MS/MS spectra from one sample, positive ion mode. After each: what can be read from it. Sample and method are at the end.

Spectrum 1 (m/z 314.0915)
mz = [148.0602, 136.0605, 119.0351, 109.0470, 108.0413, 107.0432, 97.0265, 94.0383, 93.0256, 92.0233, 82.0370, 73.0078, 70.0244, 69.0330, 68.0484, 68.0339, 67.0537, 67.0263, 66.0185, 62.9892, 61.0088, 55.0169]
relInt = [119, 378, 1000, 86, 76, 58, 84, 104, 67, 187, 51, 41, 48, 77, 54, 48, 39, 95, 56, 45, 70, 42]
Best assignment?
Ion C11H16N5O4S+, likely [M+H]+ of C11H15N5O4S; structure open. (p = 0.95). tR 29 s.
Ranked candidates for C11H15N5O4S [M+H]+: 5'-Deoxy-5'-(methylsulfinyl)adenosine, C[S+]([O-])CC1OC(n2cnc3c(N)ncnc32)C(O)C1O, p=21%; other, p=79%
Peaks: m/z 55.0169 C3H3O+; m/z 61.0088 C2H5S+; m/z 62.9892 CH3OS+; m/z 68.0484 C4H6N+; m/z 69.0330 C4H5O+; m/z 92.0233 C4H2N3+; m/z 94.0383 C4H4N3+; m/z 107.0432 C2H7N2O3+

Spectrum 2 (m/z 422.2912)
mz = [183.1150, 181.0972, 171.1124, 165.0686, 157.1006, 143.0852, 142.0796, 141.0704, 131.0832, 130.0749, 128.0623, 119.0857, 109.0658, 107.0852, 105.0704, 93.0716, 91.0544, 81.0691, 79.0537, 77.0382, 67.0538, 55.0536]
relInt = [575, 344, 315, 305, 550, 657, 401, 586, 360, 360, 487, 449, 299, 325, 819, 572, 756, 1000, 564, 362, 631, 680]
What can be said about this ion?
The ion is C24H40NO5+. (p = 1.00). tR 107 s.
Ranked candidates for C24H36O5 [M+NH4]+: lovastatin, CCC(C)C(=O)OC1CC(C)C=C2C=CC(C)C(CCC3CC(O)CC(=O)O3)C21, p=28%; CC(C)C(CC1CCC=C2C=CC(C)C(CCC3CC(O)CC(=O)O3)C21)C(=O)O, p=3%; other, p=69%
Peaks: m/z 55.0536 C4H7+; m/z 67.0538 C5H7+; m/z 77.0382 C6H5+; m/z 79.0537 C6H7+; m/z 81.0691 C6H9+; m/z 91.0544 C7H7+; m/z 105.0704 C8H9+; m/z 107.0852 C8H11+; m/z 109.0658 C7H9O+; m/z 119.0857 C9H11+; m/z 141.0704 C11H9+; m/z 143.0852 C11H11+; m/z 157.1006 C12H13+; m/z 165.0686 C13H9+; m/z 183.1150 C14H15+

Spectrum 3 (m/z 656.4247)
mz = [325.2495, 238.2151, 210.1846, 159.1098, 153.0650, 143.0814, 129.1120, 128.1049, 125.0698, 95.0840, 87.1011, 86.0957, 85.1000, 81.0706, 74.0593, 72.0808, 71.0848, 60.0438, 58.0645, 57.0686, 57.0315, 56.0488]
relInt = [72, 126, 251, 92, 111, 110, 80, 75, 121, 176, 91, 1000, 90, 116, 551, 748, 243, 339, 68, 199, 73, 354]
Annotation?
The ion is C32H58N5O9+. (p = 0.94). tR 137 s.
Peaks: m/z 56.0488 C3H6N+; m/z 57.0686 C4H9+; m/z 58.0645 C3H8N+; m/z 60.0438 C2H6NO+; m/z 71.0848 C5H11+; m/z 72.0808 C4H10N+; m/z 74.0593 C3H8NO+; m/z 81.0706 C6H9+; m/z 85.1000 C6H13+; m/z 86.0957 C5H12N+; m/z 95.0840 C7H11+; m/z 125.0698 C6H9N2O+; m/z 129.1120 C5H13N4+; m/z 143.0814 C6H11N2O2+; m/z 153.0650 C7H9N2O2+; m/z 210.1846 C13H24NO+; m/z 238.2151 C15H28NO+

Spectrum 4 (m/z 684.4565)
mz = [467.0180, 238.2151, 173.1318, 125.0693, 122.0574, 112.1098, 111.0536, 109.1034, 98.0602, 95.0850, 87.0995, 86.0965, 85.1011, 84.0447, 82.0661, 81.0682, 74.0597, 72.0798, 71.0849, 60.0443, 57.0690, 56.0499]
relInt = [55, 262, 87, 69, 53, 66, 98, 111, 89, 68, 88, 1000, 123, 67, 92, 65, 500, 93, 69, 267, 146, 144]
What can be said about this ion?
Ion C34H62N5O9+, likely [M+H]+ of C34H61N5O9; structure open. (p = 0.93). tR 149 s.
Ranked candidates for C34H61N5O9 [M+H]+: Stephensiolide K, CCCCCCCCCCCC(=O)NC1C(=O)NC(CO)C(=O)NC(CO)C(=O)NC(C(C)CC)C(=O)NC(C(C)CC)C(=O)OC1C, p=11%; other, p=89%
Peaks: m/z 56.0499 C3H6N+; m/z 57.0690 C4H9+; m/z 60.0443 C2H6NO+; m/z 71.0849 C5H11+; m/z 72.0798 C4H10N+; m/z 74.0597 C3H8NO+; m/z 81.0682 C6H9+; m/z 82.0661 C5H8N+; m/z 84.0447 C4H6NO+; m/z 85.1011 C6H13+; m/z 86.0965 C5H12N+; m/z 95.0850 C7H11+; m/z 98.0602 C5H8NO+; m/z 173.1318 C13H17+; m/z 238.2151 C15H28NO+

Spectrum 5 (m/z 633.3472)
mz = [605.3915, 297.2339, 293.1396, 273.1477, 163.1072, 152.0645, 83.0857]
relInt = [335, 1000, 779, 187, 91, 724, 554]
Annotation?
Ion C40H51NaO3P+, likely [M+Na]+ of C40H51O3P; structure open. This ion alone may not settle the call. (p = 0.90). tR 196 s.
Peaks: m/z 83.0857 C6H11+

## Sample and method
Organism or sample type: Antarctic bacteria
MS platform: Agilent QTOF
Title: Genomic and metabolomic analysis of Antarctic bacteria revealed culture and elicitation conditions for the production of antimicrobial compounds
Keywords: Metabolome, Antarctic, Bacteria
